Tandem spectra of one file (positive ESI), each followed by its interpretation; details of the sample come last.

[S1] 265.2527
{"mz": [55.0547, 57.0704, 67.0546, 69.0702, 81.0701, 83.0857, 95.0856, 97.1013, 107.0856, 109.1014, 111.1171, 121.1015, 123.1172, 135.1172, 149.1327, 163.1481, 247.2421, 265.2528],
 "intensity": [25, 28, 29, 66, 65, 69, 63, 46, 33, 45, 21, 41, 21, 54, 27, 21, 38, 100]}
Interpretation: Composition C18H33O+; not identified further. Likely class: Fatty Acyls. Eluted at 5.9 min.
Fragment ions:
- 265.2528 precursor
- 247.2421 C18H31+
- 163.1481 C12H19+
- 149.1327 C11H17+
- 135.1172 C10H15+
- 123.1172 C9H15+
- 121.1015 C9H13+
- 111.1171 C8H15+
- 109.1014 C8H13+
- 107.0856 C8H11+
- 97.1013 C7H13+
- 95.0856 C7H11+
- 83.0857 C6H11+
- 81.0701 C6H9+
- 69.0702 C5H9+
- 67.0546 C5H7+
- 57.0704 C4H9+
- 55.0547 C4H7+

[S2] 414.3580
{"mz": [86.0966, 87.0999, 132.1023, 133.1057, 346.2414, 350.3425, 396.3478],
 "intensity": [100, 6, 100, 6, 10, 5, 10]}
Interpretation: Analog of 3-hydroxyhexadecanoyl leucine (CCCCCCCCCCCCCC(O)CC(=O)NC(CC(C)C)C(=O)O); mass difference +28.0313, +C2H4. (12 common, 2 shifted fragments) So [M+H]+ of C24H47NO4. Reads as C2H4 more (chain two carbons longer, or two methyls). The formula is firmer than the structure. Eluted at 6.0 min.
Fragment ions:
- 396.3478 C24H46NO3+
- 350.3425 C23H44NO+
- 132.1023 C6H14NO2+
- 86.0966 C5H12N+

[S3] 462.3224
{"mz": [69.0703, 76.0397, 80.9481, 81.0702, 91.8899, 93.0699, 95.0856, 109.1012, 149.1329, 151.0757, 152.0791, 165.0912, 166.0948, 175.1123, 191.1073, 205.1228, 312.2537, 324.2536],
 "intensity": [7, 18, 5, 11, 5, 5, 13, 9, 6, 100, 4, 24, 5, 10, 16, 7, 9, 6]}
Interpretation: C27H44NO5+; most likely C27H43NO5 as [M+H]+. No structure assigned. Eluted at 5.6 min.
Fragment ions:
- 324.2536 C19H34NO3+
- 312.2537 C18H34NO3+
- 205.1228 C13H17O2+
- 191.1073 C12H15O2+
- 175.1123 C12H15O+
- 165.0912 C10H13O2+
- 151.0757 C9H11O2+
- 149.1329 C11H17+
- 109.1012 C8H13+
- 95.0856 C7H11+
- 93.0699 C7H9+
- 81.0702 C6H9+
- 76.0397 C2H6NO2+
- 69.0703 C5H9+
Possible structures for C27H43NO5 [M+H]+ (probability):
- Cc1c(O)cc2c(c1C)OC(C)(CCCC(C)CCCC(C)CCC(=O)NCC(=O)O)CC2 (in silico) 20%
- not listed 80%

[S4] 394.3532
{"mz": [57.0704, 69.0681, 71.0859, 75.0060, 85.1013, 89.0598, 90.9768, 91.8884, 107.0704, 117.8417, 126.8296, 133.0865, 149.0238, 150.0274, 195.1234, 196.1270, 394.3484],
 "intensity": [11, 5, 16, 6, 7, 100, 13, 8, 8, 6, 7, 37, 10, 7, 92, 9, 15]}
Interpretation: C21H48NO5+; most likely C21H44O5 as [M+NH4]+. No structure assigned. Likely class: Organooxygen compounds. Eluted at 6.4 min.
Fragment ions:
- 195.1234 C8H19O5+
- 107.0704 C4H11O3+
- 85.1013 C6H13+
- 71.0859 C5H11+
- 57.0704 C4H9+
Possible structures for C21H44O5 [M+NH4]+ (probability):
- 2-[2-[2-(2-tridecoxyethoxy)ethoxy]ethoxy]ethanol, CCCCCCCCCCCCCOCCOCCOCCOCCO 30%
- 2-[2-[2-[2-(11-methyldodecoxy)ethoxy]ethoxy]ethoxy]ethanol, CC(C)CCCCCCCCCCOCCOCCOCCOCCO 5%
- not listed 65%

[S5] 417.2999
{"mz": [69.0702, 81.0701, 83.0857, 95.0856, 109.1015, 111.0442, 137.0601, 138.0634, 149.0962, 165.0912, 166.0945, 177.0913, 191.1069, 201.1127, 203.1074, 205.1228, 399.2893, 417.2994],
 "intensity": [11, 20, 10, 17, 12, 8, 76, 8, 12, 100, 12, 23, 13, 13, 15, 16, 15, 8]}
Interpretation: Tentative composition C26H41O4+. Eluted at 5.9 min.
Fragment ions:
- 417.2994 precursor
- 399.2893 C26H39O3+
- 205.1228 C13H17O2+
- 203.1074 C13H15O2+
- 201.1127 C10H17O4+
- 191.1069 C12H15O2+
- 177.0913 C11H13O2+
- 165.0912 C10H13O2+
- 149.0962 C10H13O+
- 137.0601 C8H9O2+
- 111.0442 C6H7O2+
- 109.1015 C8H13+
- 95.0856 C7H11+
- 83.0857 C6H11+
- 81.0701 C6H9+
- 69.0702 C5H9+

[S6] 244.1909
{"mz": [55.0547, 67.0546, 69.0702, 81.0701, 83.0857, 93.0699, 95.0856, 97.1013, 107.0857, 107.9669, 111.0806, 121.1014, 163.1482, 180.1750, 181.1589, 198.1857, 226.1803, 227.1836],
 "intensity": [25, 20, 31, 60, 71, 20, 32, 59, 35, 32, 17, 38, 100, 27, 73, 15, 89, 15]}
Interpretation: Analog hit: Brassylic acid | O=C(O)CCCCCCCCCCCC(=O)O | [M+H]+ | delta -0.9840 | +HN -O. 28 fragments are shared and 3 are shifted. So [M+H]+ of C13H25NO3. Likely change: O replaced by NH (such as acid to amide). Treat the relationship as a lead only. Eluted at 6.9 min.
Fragment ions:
- 226.1803 C13H24NO2+
- 198.1857 C12H24NO+
- 181.1589 C12H21O+
- 180.1750 C12H22N+
- 163.1482 C12H19+
- 121.1014 C9H13+
- 111.0806 C7H11O+
- 107.0857 C8H11+
- 97.1013 C7H13+
- 95.0856 C7H11+
- 93.0699 C7H9+
- 83.0857 C6H11+
- 81.0701 C6H9+
- 69.0702 C5H9+
- 67.0546 C5H7+
- 55.0547 C4H7+

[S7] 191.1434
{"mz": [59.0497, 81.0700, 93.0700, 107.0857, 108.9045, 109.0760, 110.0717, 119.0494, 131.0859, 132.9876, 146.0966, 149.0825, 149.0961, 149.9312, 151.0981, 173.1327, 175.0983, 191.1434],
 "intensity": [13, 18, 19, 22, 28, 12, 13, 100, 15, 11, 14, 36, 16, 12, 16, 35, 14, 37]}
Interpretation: Composition C13H19O+; not identified further. Eluted at 6.9 min.
Fragment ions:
- 191.1434 precursor
- 173.1327 C13H17+
- 149.0961 C10H13O+
- 131.0859 C10H11+
- 119.0494 C8H7O+
- 107.0857 C8H11+
- 93.0700 C7H9+
- 81.0700 C6H9+
- 59.0497 C3H7O+

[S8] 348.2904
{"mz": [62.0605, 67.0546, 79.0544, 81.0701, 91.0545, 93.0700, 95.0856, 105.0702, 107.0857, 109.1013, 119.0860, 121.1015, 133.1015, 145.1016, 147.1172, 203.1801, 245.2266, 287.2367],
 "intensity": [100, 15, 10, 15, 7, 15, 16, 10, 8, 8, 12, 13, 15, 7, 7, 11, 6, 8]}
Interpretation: Fragments are those of a N-acylethanolamine. Mass fits NAE 20:4, C22H37NO2, as [M+H]+. Eluted at 6.0 min.
Fragment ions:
- 287.2367 C20H31O+
- 245.2266 C18H29+
- 203.1801 C15H23+
- 147.1172 C11H15+
- 145.1016 C11H13+
- 133.1015 C10H13+
- 121.1015 C9H13+
- 119.0860 C9H11+
- 109.1013 C8H13+
- 107.0857 C8H11+
- 105.0702 C8H9+
- 95.0856 C7H11+
- 93.0700 C7H9+
- 91.0545 C7H7+
- 81.0701 C6H9+
- 79.0544 C6H7+
- 67.0546 C5H7+
- 62.0605 C2H8NO+

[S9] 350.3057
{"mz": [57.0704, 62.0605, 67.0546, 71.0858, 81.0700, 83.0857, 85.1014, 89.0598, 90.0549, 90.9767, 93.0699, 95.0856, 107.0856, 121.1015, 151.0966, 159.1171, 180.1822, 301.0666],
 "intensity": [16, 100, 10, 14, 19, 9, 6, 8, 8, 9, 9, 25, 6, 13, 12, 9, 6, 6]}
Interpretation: N-acylethanolamine; NAE 20:3; C22H39NO2; [M+H]+. Eluted at 6.1 min.
Fragment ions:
- 159.1171 C12H15+
- 121.1015 C9H13+
- 107.0856 C8H11+
- 95.0856 C7H11+
- 93.0699 C7H9+
- 90.0549 C3H8NO2+
- 85.1014 C6H13+
- 83.0857 C6H11+
- 81.0700 C6H9+
- 71.0858 C5H11+
- 67.0546 C5H7+
- 62.0605 C2H8NO+
- 57.0704 C4H9+

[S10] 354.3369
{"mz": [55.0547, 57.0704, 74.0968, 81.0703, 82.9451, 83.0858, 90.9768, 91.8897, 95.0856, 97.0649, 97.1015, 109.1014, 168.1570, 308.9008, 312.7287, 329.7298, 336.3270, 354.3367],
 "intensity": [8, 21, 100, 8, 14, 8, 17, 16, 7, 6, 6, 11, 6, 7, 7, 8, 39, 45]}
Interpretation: C22H44NO2+; most likely C22H43NO2 as [M+H]+. No structure assigned. Eluted at 5.8 min.
Fragment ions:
- 354.3367 precursor
- 336.3270 C22H42NO+
- 109.1014 C8H13+
- 97.1015 C7H13+
- 97.0649 C6H9O+
- 95.0856 C7H11+
- 83.0858 C6H11+
- 81.0703 C6H9+
- 74.0968 C4H12N+
- 57.0704 C4H9+
- 55.0547 C4H7+

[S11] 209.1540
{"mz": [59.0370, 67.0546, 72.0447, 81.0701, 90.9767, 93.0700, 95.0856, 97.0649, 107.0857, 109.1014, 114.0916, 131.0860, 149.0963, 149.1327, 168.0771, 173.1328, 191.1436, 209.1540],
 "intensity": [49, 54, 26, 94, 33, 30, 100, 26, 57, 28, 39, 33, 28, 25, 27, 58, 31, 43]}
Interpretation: Composition C13H21O2+; not identified further. Eluted at 6.9 min.
Fragment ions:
- 209.1540 precursor
- 191.1436 C13H19O+
- 173.1328 C13H17+
- 149.1327 C11H17+
- 149.0963 C10H13O+
- 131.0860 C10H11+
- 109.1014 C8H13+
- 107.0857 C8H11+
- 97.0649 C6H9O+
- 95.0856 C7H11+
- 93.0700 C7H9+
- 81.0701 C6H9+
- 67.0546 C5H7+

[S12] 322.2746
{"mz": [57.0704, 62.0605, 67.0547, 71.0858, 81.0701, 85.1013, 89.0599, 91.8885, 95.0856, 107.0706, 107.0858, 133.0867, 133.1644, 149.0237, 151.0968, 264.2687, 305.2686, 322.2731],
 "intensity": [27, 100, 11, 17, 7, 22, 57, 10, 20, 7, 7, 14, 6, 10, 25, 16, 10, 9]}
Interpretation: NAE 18:3, C20H35NO2, [M+H]+; N-acylethanolamine by its class-specific fragments. Eluted at 5.8 min.
Fragment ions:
- 322.2731 precursor
- 264.2687 C18H34N+
- 107.0858 C8H11+
- 95.0856 C7H11+
- 85.1013 C6H13+
- 81.0701 C6H9+
- 71.0858 C5H11+
- 67.0547 C5H7+
- 62.0605 C2H8NO+
- 57.0704 C4H9+

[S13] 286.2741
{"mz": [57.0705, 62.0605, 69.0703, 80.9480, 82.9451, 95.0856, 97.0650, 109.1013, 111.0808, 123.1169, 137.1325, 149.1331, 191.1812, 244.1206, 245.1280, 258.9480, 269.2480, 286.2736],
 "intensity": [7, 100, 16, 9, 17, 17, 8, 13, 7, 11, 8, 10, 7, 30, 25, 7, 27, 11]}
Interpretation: N-acylethanolamine; NAE 15:0; C17H35NO2; [M+H]+. Eluted at 5.7 min.
Fragment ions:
- 286.2736 precursor
- 269.2480 C17H33O2+
- 149.1331 C11H17+
- 137.1325 C10H17+
- 123.1169 C9H15+
- 111.0808 C7H11O+
- 109.1013 C8H13+
- 97.0650 C6H9O+
- 95.0856 C7H11+
- 69.0703 C5H9+
- 62.0605 C2H8NO+
- 57.0705 C4H9+

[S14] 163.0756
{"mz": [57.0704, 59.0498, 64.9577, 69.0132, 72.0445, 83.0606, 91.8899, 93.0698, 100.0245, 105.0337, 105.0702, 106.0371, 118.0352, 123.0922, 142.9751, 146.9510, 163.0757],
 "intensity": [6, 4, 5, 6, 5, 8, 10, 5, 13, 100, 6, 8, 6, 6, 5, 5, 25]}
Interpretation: Composition C10H11O2+; not identified further. Eluted at 5.6 min.
Fragment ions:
- 163.0757 precursor
- 105.0702 C8H9+
- 105.0337 C7H5O+
- 93.0698 C7H9+
- 59.0498 C3H7O+
Possible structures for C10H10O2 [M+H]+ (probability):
- Benzoylacetone, CC(=O)CC(=O)c1ccccc1 41%
- Allyl benzoate, C=CCOC(=O)c1ccccc1 10%
- not listed 49%

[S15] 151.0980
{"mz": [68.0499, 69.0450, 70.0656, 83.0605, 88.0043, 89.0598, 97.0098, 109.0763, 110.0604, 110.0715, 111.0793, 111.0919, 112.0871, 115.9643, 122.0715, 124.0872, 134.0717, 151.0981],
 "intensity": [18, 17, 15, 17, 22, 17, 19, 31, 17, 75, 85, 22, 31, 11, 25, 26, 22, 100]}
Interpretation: Composition C7H11N4+; not identified further. Eluted at 7.0 min.
Fragment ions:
- 151.0981 precursor
- 134.0717 C7H8N3+
- 124.0872 C6H10N3+
- 122.0715 C6H8N3+
- 112.0871 C5H10N3+
- 111.0919 C6H11N2+
- 110.0715 C5H8N3+
- 109.0763 C6H9N2+
- 83.0605 C4H7N2+
- 70.0656 C4H8N+
- 69.0450 C3H5N2+
- 68.0499 C4H6N+

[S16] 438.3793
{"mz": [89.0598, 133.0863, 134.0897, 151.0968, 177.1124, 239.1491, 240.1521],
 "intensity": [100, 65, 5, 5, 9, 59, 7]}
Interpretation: C23H52NO6+; most likely C23H48O6 as [M+NH4]+. No structure assigned. Likely class: Organooxygen compounds. Eluted at 6.2 min.
Fragment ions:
- 239.1491 C10H23O6+
- 151.0968 C6H15O4+
Possible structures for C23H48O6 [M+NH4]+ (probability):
- 2-[2-[2-[2-(2-tridecoxyethoxy)ethoxy]ethoxy]ethoxy]ethanol, CCCCCCCCCCCCCOCCOCCOCCOCCOCCO 22%
- CCCCCCCCCCCC(C)OCCOCCOCCOCCOCCO (in silico) 5%
- not listed 73%

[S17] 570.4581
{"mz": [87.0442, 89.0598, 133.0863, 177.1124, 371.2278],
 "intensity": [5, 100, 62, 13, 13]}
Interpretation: C29H64NO9+; most likely C29H60O9 as [M+NH4]+. No structure assigned. Eluted at 6.2 min.
Fragment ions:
- 371.2278 C16H35O9+
- 177.1124 C8H17O4+
- 133.0863 C6H13O3+
- 89.0598 C4H9O2+
- 87.0442 C4H7O2+
Possible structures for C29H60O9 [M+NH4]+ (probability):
- CCCCCCCCCCCC(C)OCCOCCOCCOCCOCCOCCOCCOCCO 26%
- CCCCCCCCCCCCCOCCOCCOCCOCCOCCOCCOCCOCCO 14%
- CCCCCCCCCCC(CC)OCCOCCOCCOCCOCCOCCOCCOCCO (in silico) 4%
- CCCCCCC(CCCCCC)OCCOCCOCCOCCOCCOCCOCCOCCO (in silico) 3%
- not listed 53%

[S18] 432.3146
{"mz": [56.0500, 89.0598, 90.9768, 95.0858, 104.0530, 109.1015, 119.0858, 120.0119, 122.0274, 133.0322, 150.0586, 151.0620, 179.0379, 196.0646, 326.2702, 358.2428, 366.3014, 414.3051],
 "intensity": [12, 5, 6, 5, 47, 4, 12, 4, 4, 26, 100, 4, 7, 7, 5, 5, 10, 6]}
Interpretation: C23H46NO4S+; most likely C23H45NO4S as [M+H]+. No structure assigned. Likely class: Carboxylic acids and derivatives. Eluted at 5.7 min.
Fragment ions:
- 414.3051 C23H44NO3S+
- 366.3014 C22H40NO3+
- 358.2428 C19H36NO3S+
- 326.2702 C19H36NO3+
- 196.0646 C6H14NO4S+
- 179.0379 C6H11O4S+
- 150.0586 C5H12NO2S+
- 133.0322 C5H9O2S+
- 122.0274 C3H8NO2S+
- 120.0119 C3H6NO2S+
- 119.0858 C9H11+
- 109.1015 C8H13+
- 104.0530 C4H10NS+
- 95.0858 C7H11+
- 56.0500 C3H6N+

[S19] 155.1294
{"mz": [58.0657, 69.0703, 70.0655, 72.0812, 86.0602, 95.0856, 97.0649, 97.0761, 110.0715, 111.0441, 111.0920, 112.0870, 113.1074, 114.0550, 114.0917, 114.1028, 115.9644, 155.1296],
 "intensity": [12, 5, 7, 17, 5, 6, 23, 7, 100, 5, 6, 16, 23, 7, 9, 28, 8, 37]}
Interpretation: Composition C7H15N4+; not identified further. Eluted at 6.9 min.
Fragment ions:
- 155.1296 precursor
- 114.1028 C5H12N3+
- 113.1074 C6H13N2+
- 112.0870 C5H10N3+
- 111.0920 C6H11N2+
- 110.0715 C5H8N3+
- 97.0761 C5H9N2+
- 72.0812 C4H10N+
- 70.0655 C4H8N+
- 69.0703 C5H9+
- 58.0657 C3H8N+

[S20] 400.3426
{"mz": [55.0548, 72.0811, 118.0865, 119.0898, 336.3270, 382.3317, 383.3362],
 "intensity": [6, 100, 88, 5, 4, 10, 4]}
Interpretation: Composition C23H46NO4+; not identified further. Likely class: Carboxylic acids and derivatives. Eluted at 5.8 min.
Fragment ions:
- 382.3317 C23H44NO3+
- 336.3270 C22H42NO+
- 118.0865 C5H12NO2+
- 72.0811 C4H10N+
- 55.0548 C4H7+

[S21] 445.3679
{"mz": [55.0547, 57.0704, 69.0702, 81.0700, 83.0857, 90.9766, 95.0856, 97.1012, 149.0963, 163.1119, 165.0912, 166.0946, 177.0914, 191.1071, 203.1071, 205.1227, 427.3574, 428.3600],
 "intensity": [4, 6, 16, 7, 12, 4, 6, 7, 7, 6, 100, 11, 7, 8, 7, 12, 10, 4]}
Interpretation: C29H49O3+; most likely C29H48O3 as [M+H]+. No structure assigned. Likely class: Prenol lipids. Eluted at 6.8 min.
Fragment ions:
- 427.3574 C29H47O2+
- 205.1227 C13H17O2+
- 203.1071 C13H15O2+
- 191.1071 C12H15O2+
- 177.0914 C11H13O2+
- 165.0912 C10H13O2+
- 163.1119 C11H15O+
- 149.0963 C10H13O+
- 97.1012 C7H13+
- 95.0856 C7H11+
- 83.0857 C6H11+
- 81.0700 C6H9+
- 69.0702 C5H9+
- 57.0704 C4H9+
- 55.0547 C4H7+
Possible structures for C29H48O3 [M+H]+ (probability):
- Cc1c(C)c2c(c(C)c1O)CC(=O)C(C)(CCCC(C)CCCC(C)CCCC(C)C)O2 17%
- Cc1c(C)c2c(c(C)c1O)CCC(C)(CCCC(C)CCCC(C)CCCC1(C)CO1)O2 (in silico) 6%
- not listed 77%

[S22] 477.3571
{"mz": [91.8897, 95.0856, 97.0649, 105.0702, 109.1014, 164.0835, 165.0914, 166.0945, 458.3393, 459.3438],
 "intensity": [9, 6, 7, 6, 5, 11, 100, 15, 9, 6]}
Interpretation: C29H49O5+; most likely C29H48O5 as [M+H]+. No structure assigned. Likely class: Prenol lipids. Eluted at 5.9 min.
Fragment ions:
- 165.0914 C10H13O2+
- 164.0835 C10H12O2+•
- 109.1014 C8H13+
- 105.0702 C8H9+
- 97.0649 C6H9O+
- 95.0856 C7H11+
Possible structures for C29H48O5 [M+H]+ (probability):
- Cc1c(C)c2c(c(C)c1O)CCC(C)(CCCC(C)CCCC(C)(O)CCCC(C)C(=O)O)O2 (in silico) 15%
- CC1=C(C)C(=O)C(CCC(C)(O)CCCC(C)CCCC(C)CCCC(C)C(=O)O)=C(C)C1=O 7%
- not listed 78%

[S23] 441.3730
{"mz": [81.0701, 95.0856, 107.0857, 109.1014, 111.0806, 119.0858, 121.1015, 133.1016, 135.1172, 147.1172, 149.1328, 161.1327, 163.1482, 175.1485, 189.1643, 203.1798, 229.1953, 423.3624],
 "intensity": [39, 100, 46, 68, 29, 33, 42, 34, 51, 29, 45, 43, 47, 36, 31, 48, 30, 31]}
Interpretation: Composition C30H49O2+; not identified further. Likely class: Prenol lipids. Eluted at 6.0 min.
Fragment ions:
- 423.3624 C30H47O+
- 229.1953 C17H25+
- 203.1798 C15H23+
- 189.1643 C14H21+
- 175.1485 C13H19+
- 163.1482 C12H19+
- 161.1327 C12H17+
- 149.1328 C11H17+
- 147.1172 C11H15+
- 135.1172 C10H15+
- 133.1016 C10H13+
- 121.1015 C9H13+
- 119.0858 C9H11+
- 111.0806 C7H11O+
- 109.1014 C8H13+
- 107.0857 C8H11+
- 95.0856 C7H11+
- 81.0701 C6H9+

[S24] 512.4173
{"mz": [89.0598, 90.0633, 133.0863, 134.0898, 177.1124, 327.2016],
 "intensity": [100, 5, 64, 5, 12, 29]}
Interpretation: C26H58NO8+; most likely C26H54O8 as [M+NH4]+. No structure assigned. Likely class: Organooxygen compounds. Eluted at 5.9 min.
Fragment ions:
- 327.2016 C14H31O8+
- 177.1124 C8H17O4+
- 133.0863 C6H13O3+
- 89.0598 C4H9O2+
Possible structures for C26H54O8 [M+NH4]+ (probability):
- Dodecylheptaglycol, CCCCCCCCCCCCOCCOCCOCCOCCOCCOCCOCCO 30%
- CCCCCCCCCCC(C)OCCOCCOCCOCCOCCOCCOCCO (in silico) 5%
- not listed 65%

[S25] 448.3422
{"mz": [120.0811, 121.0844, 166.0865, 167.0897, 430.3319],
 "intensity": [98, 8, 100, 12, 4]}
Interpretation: Composition C27H46NO4+; not identified further. Eluted at 6.0 min.
Fragment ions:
- 430.3319 C27H44NO3+
- 166.0865 C9H12NO2+
- 120.0811 C8H10N+

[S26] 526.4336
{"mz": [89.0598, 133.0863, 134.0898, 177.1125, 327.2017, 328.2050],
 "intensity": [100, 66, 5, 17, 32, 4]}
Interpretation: C27H60NO8+; most likely C27H56O8 as [M+NH4]+. No structure assigned. Likely class: Organooxygen compounds. Eluted at 6.2 min.
Fragment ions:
- 327.2017 C14H31O8+
Possible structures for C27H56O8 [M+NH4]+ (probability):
- CCCCCCCCCCCCCOCCOCCOCCOCCOCCOCCOCCO 19%
- CCCCCCCCCCCC(C)OCCOCCOCCOCCOCCOCCOCCO (in silico) 10%
- not listed 71%

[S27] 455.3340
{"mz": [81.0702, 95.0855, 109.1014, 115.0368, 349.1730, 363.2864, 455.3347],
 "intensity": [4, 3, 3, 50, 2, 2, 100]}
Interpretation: C24H48NaO6+; most likely C24H48O6 as [M+Na]+. No structure assigned. Eluted at 5.9 min.
Fragment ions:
- 455.3347 precursor
- 363.2864 C21H40NaO3+
- 115.0368 C3H8NaO3+
- 109.1014 C8H13+
- 95.0855 C7H11+
- 81.0702 C6H9+

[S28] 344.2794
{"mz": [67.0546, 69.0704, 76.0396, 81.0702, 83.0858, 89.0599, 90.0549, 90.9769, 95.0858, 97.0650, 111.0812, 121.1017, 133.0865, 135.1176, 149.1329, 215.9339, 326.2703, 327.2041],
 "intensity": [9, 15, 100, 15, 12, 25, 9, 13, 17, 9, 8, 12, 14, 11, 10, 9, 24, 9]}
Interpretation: Composition C19H38NO4+; not identified further. Eluted at 5.8 min.
Fragment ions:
- 326.2703 C19H36NO3+
- 149.1329 C11H17+
- 135.1176 C10H15+
- 121.1017 C9H13+
- 111.0812 C7H11O+
- 97.0650 C6H9O+
- 95.0858 C7H11+
- 90.0549 C3H8NO2+
- 83.0858 C6H11+
- 81.0702 C6H9+
- 76.0396 C2H6NO2+
- 69.0704 C5H9+
- 67.0546 C5H7+

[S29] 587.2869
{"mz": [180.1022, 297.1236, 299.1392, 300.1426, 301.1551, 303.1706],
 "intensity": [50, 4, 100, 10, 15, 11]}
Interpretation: C33H39N4O6+; most likely C33H38N4O6 as [M+H]+. No structure assigned. Likely class: Tetrapyrroles and derivatives. Eluted at 5.9 min.
Fragment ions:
- 303.1706 C17H23N2O3+
- 301.1551 C17H21N2O3+
- 299.1392 C17H19N2O3+
- 297.1236 C17H17N2O3+
- 180.1022 C10H14NO2+
Possible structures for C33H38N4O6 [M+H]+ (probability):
- C=CC1=C(C)C(=Cc2[nH]c(Cc3[nH]c(CC4NC(=O)C(C)=C4C=C)c(C)c3CCC(=O)O)c(CCC(=O)O)c2C)NC1=O 44%
- not listed 56%

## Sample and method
Organism: Homo sapiens
MS platform: Q Exactive
Preparation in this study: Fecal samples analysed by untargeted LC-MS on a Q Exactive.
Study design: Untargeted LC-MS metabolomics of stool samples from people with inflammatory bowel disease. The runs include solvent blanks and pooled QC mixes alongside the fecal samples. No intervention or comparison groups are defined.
Material: feces
Clinical group: inflammatory bowel disease
Dataset: IBD Stool Samples Metabolomics
Tags: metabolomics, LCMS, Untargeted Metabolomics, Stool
